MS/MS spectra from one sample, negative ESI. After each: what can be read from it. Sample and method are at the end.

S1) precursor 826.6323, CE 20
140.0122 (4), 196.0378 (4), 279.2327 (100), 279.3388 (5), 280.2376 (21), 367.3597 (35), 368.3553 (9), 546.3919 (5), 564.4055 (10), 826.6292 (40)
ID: Head-group and chain ions give phosphatidylethanolamine: PE 18:2_24:0, C47H90NO8P, [M-H]-. Retention time: 6.0 min.

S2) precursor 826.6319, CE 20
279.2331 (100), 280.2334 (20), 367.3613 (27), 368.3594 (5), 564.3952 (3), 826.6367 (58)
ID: phosphatidylethanolamine; PE 18:2_24:0; C47H90NO8P; [M-H]-. Retention time: 6.0 min.

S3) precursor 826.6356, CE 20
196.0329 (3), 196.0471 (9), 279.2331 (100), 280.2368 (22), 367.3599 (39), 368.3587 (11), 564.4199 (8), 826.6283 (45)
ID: Lipid: PE 18:2_24:0 (C47H90NO8P, [M-H]-). Retention time: 6.1 min.

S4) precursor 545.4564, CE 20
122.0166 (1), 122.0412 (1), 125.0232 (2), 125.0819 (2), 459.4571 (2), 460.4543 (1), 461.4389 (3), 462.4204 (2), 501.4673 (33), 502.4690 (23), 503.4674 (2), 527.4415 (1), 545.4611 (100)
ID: Assigned ions: 501.4673 C34H61O2-, 461.4389 C31H57O2-, 459.4571 C32H59O-, 125.0232 C6H5O3-. Ion C35H61O4-, likely [M-H]- of C35H62O4; structure open. Confidence 0.96. Retention time: 5.8 min.
Possible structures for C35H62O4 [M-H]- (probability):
  CCCCCCCCCCCCCCCCCCCCCCCCCCCCC(=O)c1c(O)cc(O)cc1O (in silico), p=0.20
  other, p=0.80

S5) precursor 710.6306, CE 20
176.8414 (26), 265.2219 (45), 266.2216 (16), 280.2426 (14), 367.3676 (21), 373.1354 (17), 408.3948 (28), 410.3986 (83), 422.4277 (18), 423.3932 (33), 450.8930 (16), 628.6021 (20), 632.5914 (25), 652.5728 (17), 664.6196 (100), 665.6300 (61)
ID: Ion formula C43H84NO6-; adduct and structure open. Confidence 0.98. Retention time: 6.0 min.

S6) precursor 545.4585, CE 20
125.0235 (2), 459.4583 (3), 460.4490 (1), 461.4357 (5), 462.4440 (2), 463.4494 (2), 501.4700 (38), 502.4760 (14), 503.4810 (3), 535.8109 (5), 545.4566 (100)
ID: Ion C35H61O4-, likely [M-H]- of C35H62O4; structure open. Confidence 0.97. Retention time: 5.8 min.
Possible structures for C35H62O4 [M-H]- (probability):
  CCCCCCCCCCCCCCCCCCCCCCCCCCCCC(=O)c1c(O)cc(O)cc1O (in silico), p=0.20
  other, p=0.80

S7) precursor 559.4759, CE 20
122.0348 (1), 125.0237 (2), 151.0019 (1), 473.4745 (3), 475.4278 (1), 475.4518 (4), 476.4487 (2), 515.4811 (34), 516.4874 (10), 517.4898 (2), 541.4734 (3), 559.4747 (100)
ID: Peaks explained: 515.4811 C35H63O2-, 475.4518 C32H59O2-. Ion C36H63O4-, likely [M-H]- of C36H64O4; structure open. Class: Organooxygen compounds. Confidence 0.98. Retention time: 6.0 min.

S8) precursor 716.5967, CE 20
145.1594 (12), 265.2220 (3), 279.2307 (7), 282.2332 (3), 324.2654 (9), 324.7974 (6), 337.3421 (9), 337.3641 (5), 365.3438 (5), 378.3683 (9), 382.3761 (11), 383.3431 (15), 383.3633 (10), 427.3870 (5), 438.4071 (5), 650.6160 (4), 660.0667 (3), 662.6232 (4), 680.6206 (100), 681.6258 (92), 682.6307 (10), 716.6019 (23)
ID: Main product ions: 680.6206 C42H82NO5-, 383.3431 C25H48Cl-, 145.1594 C9H21O-. Ion C42H83ClNO5-, likely [M+Cl]- of C42H83NO5; structure open. Class: Sphingolipids. Confidence 0.92. Retention time: 5.7 min.

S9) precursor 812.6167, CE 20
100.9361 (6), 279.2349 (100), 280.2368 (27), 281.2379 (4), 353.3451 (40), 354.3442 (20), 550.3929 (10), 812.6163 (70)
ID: phosphatidylethanolamine; PE 18:2_23:0; C46H88NO8P; [M-H]-. Retention time: 5.8 min.

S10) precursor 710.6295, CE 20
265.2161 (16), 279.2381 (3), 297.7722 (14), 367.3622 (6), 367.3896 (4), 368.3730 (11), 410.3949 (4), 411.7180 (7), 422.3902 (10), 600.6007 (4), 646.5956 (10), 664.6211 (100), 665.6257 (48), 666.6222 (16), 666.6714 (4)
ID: Ion formula C43H84NO6-; adduct and structure open. Confidence 0.99. Retention time: 5.9 min.

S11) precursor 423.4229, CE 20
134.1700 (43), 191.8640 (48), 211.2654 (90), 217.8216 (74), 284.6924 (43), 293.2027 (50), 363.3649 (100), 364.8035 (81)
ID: Unknown. Retention time: 5.7 min.

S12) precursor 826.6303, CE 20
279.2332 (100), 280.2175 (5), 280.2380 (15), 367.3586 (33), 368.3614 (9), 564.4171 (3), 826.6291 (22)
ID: Fragment formulas: 367.3586 C24H47O2-, 279.2332 C18H31O2-. Level 3: PE 18:2_24:0 | C47H90NO8P | [M-H]-. Retention time: 6.0 min.

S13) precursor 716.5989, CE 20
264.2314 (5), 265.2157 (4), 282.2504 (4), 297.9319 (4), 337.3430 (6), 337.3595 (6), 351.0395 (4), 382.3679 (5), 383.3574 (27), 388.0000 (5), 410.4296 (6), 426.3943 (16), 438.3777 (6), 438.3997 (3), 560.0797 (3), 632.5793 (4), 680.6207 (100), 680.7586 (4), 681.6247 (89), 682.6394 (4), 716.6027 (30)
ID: Fragments: 680.6207 C42H82NO5-, 426.3943 C26H52NO3-. Ion C42H83ClNO5-, likely [M+Cl]- of C42H83NO5; structure open. Class: Sphingolipids. Confidence 0.92. Retention time: 5.7 min.

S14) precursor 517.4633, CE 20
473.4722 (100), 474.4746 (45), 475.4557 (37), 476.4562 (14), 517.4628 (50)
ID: No annotation. Retention time: 6.1 min.

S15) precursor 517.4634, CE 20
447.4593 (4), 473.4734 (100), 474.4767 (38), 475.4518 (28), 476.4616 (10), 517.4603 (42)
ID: Peaks explained: 475.4518 C32H59O2-, 473.4734 C33H61O-, 447.4593 C31H59O-. Ion C34H61O3-, likely [M-H]- of C34H62O3; structure open. Class: Pyrans. Confidence 0.99. Retention time: 6.0 min.
Possible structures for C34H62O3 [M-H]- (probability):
  CCCCCCCCCCCCCCCCCCCCCCCCCCCCCc1cc(O)cc(=O)o1 (in silico), p=0.13
  CCCCCCCCCCCCCCCCCCCCCCCCCCC(C)Cc1cc(O)cc(=O)o1 (in silico), p=0.03
  other, p=0.84

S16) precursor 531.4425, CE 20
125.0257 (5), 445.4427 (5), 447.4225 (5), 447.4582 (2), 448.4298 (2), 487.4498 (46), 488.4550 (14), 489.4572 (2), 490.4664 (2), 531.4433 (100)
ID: Ion C34H59O4-, likely [M-H]- of C34H60O4; structure open. Confidence 0.90. Retention time: 5.7 min.
Possible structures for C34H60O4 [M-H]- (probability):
  CCCCCCCCCCCCCCCCCCCCCCCCCCCC(=O)c1c(O)cc(O)cc1O (in silico), p=0.11
  other, p=0.89

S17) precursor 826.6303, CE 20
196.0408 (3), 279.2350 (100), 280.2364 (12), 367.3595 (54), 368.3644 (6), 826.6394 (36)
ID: Level 3: PE 18:2_24:0 | C47H90NO8P | [M-H]-. Double-bond positions are not determined. Retention time: 6.0 min.

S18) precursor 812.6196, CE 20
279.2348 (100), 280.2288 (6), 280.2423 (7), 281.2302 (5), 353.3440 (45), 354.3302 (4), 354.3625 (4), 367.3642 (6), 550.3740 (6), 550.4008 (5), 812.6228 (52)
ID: Ion C46H87NO8P-, likely [M-H]- of C46H88NO8P; structure open. Class: Glycerophospholipids. Confidence 0.95. Retention time: 5.8 min.

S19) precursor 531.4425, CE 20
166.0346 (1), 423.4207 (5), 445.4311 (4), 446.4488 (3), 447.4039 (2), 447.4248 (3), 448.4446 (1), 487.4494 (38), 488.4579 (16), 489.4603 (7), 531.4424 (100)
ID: No annotation. Retention time: 5.7 min.

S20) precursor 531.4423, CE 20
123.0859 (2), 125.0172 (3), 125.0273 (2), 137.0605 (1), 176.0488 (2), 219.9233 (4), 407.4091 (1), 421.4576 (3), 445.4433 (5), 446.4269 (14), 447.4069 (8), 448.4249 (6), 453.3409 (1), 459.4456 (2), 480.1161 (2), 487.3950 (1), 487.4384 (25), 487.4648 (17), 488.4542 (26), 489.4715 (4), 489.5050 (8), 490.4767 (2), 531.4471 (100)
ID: Unknown. Retention time: 5.7 min.

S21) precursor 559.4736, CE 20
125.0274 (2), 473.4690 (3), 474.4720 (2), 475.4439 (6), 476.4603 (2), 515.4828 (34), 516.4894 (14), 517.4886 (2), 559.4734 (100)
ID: Ion C36H63O4-, likely [M-H]- of C36H64O4; structure open. Class: Organooxygen compounds. Confidence 0.97. Retention time: 6.1 min.

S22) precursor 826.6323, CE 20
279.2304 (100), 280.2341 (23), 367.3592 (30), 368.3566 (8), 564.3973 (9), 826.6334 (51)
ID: Lipid: PE 18:2_24:0 (C47H90NO8P, [M-H]-). Chain lengths come from the fragments; sn-positions and double-bond positions are open. Retention time: 6.0 min.

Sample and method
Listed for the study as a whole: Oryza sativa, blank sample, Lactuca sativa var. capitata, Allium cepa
Acquired on: Waters Xevo G2 Q-Tof
Run details: tissue: flower bud, flower; organism: Glehnia littoralis
Title: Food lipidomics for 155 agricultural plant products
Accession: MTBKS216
